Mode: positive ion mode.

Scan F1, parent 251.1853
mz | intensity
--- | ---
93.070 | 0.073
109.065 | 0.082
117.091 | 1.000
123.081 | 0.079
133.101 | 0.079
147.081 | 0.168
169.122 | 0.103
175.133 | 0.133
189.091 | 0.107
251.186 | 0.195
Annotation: Ion C12H27O5+, likely [M+H]+ of C12H26O5; structure open. Likely class: Organooxygen compounds. Retention time: 4.5 min.
Peak assignments: 251.186 C12H27O5+ precursor | 175.133 C9H19O3+ loss of C3H8O2 | 169.122 C10H17O2+ loss of C2H10O3 | 133.101 C10H13+ loss of C2H14O5 | 117.091 C6H13O2+ loss of C6H14O3 | 109.065 C7H9O+ loss of C5H18O4 | 93.070 C7H9+ loss of C5H18O5
Possible structures for C12H26O5 [M+H]+ (probability): 0.16 Tetrapropylene glycol, CC(O)COC(C)COC(C)COC(C)CO | 0.07 3-[3-[3-(3-hydroxypropoxy)propoxy]propoxy]propan-1-ol, OCCCOCCCOCCCOCCCO | 0.06 CC(O)COC(C)COCC(C)OCC(C)O | 0.04 CC(O)COCC(C)OC(C)COCC(C)O | 0.67 other

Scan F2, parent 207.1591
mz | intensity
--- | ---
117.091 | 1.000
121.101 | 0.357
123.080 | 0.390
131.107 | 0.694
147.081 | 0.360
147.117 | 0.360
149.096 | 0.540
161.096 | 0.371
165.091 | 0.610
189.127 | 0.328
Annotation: Ion C10H23O4+, likely [M+H]+ of C10H22O4; structure open. Retention time: 4.5 min.
Peak assignments: 131.107 C7H15O2+ loss of C3H8O2 | 121.101 C9H13+ loss of CH10O4 | 117.091 C6H13O2+ loss of C4H10O2

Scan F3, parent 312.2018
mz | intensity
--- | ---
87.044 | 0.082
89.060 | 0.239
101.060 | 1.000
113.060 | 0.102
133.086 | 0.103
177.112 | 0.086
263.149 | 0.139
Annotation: Ion C13H30NO7+, likely [M+NH4]+ of C13H26O7; structure open. Retention time: 4.5 min.
Peak assignments: 263.149 C12H23O6+ loss of CH7NO | 177.112 C8H17O4+ loss of C5H13NO3 | 133.086 C6H13O3+ loss of C7H17NO4 | 113.060 C6H9O2+ loss of C7H21NO5 | 101.060 C5H9O2+ | 89.060 C4H9O2+ | 87.044 C4H7O2+

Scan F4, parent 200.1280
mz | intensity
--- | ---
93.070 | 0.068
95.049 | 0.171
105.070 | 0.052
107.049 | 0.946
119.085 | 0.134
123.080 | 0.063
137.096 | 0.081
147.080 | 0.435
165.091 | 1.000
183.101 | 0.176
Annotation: Composition C10H18NO3+; not identified further. Retention time: 4.5 min.
Peak assignments: 183.101 C10H15O3+ loss of NH3 | 165.091 C10H13O2+ loss of H2O + NH3 | 147.080 C10H11O+ loss of 2 H2O + NH3 | 137.096 C9H13O+ loss of CH5NO2 | 119.085 C9H11+ loss of CH7NO3 | 107.049 C7H7O+ loss of C3H11NO2 | 105.070 C8H9+ loss of C2H9NO3 | 95.049 C6H7O+ loss of C4H11NO2 | 93.070 C7H9+ loss of C3H9NO3

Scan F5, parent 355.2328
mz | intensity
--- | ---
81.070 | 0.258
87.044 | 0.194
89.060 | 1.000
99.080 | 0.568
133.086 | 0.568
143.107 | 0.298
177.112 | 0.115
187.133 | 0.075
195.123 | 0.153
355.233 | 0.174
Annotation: Ion C16H35O8+, likely [M+H]+ of C16H34O8; structure open. Likely class: Organooxygen compounds. Retention time: 4.5 min.
Peak assignments: 355.233 C16H35O8+ precursor | 195.123 C8H19O5+ loss of C8H16O3 | 187.133 C10H19O3+ loss of C6H16O5 | 177.112 C8H17O4+ loss of C8H18O4 | 143.107 C8H15O2+ | 133.086 C6H13O3+ | 99.080 C6H11O+ | 89.060 C4H9O2+ | 87.044 C4H7O2+ | 81.070 C6H9+
Possible structures for C16H34O8 [M+H]+ (probability): 0.15 CCC(CO)(COCCOCCO)COCCOCCOCCO (in silico) | 0.85 other

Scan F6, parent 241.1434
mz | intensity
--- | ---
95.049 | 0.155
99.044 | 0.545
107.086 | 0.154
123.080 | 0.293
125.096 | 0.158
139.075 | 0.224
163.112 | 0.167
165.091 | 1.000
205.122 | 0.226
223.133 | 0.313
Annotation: Composition C13H21O4+; not identified further. Retention time: 4.5 min.
Peak assignments: 223.133 C13H19O3+ loss of H2O | 205.122 C13H17O2+ loss of 2 H2O | 165.091 C10H13O2+ loss of C3H8O2 | 163.112 C11H15O+ loss of C2H6O3 | 139.075 C8H11O2+ loss of C5H10O2 | 125.096 C8H13O+ loss of C5H8O3 | 107.086 C8H11+ loss of C5H10O4 | 99.044 C5H7O2+ loss of C8H14O2 | 95.049 C6H7O+ loss of C7H14O3
Possible structures for C13H20O4 [M+H]+ (probability): 0.10 tridecane-2,5,8,11-tetrone, CCC(=O)CCC(=O)CCC(=O)CCC(C)=O | 0.06 tridecane-2,5,8,12-tetrone, CC(=O)CCCC(=O)CCC(=O)CCC(C)=O | 0.06 tridecane-2,5,9,12-tetrone, CC(=O)CCC(=O)CCCC(=O)CCC(C)=O | 0.78 other

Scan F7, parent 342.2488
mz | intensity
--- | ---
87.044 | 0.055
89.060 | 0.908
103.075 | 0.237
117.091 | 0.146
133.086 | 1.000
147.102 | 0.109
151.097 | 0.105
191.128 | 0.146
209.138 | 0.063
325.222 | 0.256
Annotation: Ion C15H36NO7+, likely [M+NH4]+ of C15H32O7; structure open. Likely class: Organooxygen compounds. Retention time: 4.6 min.
Peak assignments: 325.222 C15H33O7+ loss of NH3 | 209.138 C9H21O5+ loss of C6H15NO2 | 151.097 C6H15O4+ loss of C9H21NO3 | 147.102 C7H15O3+ loss of C8H21NO4 | 133.086 C6H13O3+ | 117.091 C6H13O2+ | 103.075 C5H11O2+ | 89.060 C4H9O2+ | 87.044 C4H7O2+

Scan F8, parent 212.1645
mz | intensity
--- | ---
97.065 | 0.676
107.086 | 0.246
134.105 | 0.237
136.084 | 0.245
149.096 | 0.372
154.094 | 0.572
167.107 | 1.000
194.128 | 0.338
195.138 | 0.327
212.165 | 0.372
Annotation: Composition C12H22NO2+; not identified further. Retention time: 4.5 min.
Peak assignments: 212.165 C12H22NO2+ precursor | 195.138 C12H19O2+ loss of NH3 | 167.107 C10H15O2+ loss of C2H7N | 149.096 C10H13O+ loss of C2H9NO | 107.086 C8H11+ loss of C4H11NO2 | 97.065 C6H9O+ loss of C6H13NO

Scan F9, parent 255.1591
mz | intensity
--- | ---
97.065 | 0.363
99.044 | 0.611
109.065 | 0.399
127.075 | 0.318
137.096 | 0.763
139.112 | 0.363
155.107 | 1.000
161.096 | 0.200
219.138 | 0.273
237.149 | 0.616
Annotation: Composition C14H23O4+; not identified further. Retention time: 4.5 min.
Peak assignments: 237.149 C14H21O3+ loss of H2O | 219.138 C14H19O2+ loss of 2 H2O | 161.096 C11H13O+ loss of C3H10O3 | 155.107 C9H15O2+ loss of C5H8O2 | 139.112 C9H15O+ loss of C5H8O3 | 137.096 C9H13O+ loss of C5H10O3 | 127.075 C7H11O2+ loss of C7H12O2 | 109.065 C7H9O+ loss of C7H14O3 | 99.044 C5H7O2+ loss of C9H16O2 | 97.065 C6H9O+ loss of C8H14O3

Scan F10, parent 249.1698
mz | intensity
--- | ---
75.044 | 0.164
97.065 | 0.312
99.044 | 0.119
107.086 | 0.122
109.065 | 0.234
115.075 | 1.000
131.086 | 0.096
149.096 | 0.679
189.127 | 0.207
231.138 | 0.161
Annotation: Ion C12H25O5+, likely [M+H]+ of C12H24O5; structure open. Retention time: 4.6 min.
Peak assignments: 149.096 C10H13O+ loss of C2H12O4 | 131.086 C10H11+ loss of C2H14O5 | 115.075 C6H11O2+ loss of C6H14O3 | 109.065 C7H9O+ loss of C5H16O4 | 107.086 C8H11+ loss of C4H14O5 | 99.044 C5H7O2+ loss of C7H18O3 | 97.065 C6H9O+ loss of C6H16O4 | 75.044 C3H7O2+ loss of C9H18O3

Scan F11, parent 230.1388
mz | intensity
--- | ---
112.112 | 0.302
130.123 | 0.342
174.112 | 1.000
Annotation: Composition C11H20NO4+; not identified further. Retention time: 4.5 min.
Peak assignments: 174.112 C8H16NO3+ loss of C3H4O | 130.123 C7H16NO+ loss of C4H4O3 | 112.112 C7H14N+ loss of C4H6O4

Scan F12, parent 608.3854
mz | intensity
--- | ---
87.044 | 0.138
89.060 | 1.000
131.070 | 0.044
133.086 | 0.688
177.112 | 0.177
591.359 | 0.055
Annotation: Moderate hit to HO-PEG13-OH, OCCOCCOCCOCCOCCOCCOCCOCCOCCOCCOCCOCCOCCO; C26H54O14 as [M+NH4]+. The formula is firmer than the structure. Retention time: 4.6 min.
Peak assignments: 177.112 C8H17O4+ | 133.086 C6H13O3+ | 89.060 C4H9O2+ | 87.044 C4H7O2+

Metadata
Source given for the study: environmental samples
MS platform: Q Exactive
Study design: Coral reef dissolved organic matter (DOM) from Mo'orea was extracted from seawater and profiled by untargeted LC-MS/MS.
Setting: coral reef, Mo'orea
Material: seawater DOM (PPL extract)
Method: Q Exactive LC-MS/MS, PPL extract
Dataset: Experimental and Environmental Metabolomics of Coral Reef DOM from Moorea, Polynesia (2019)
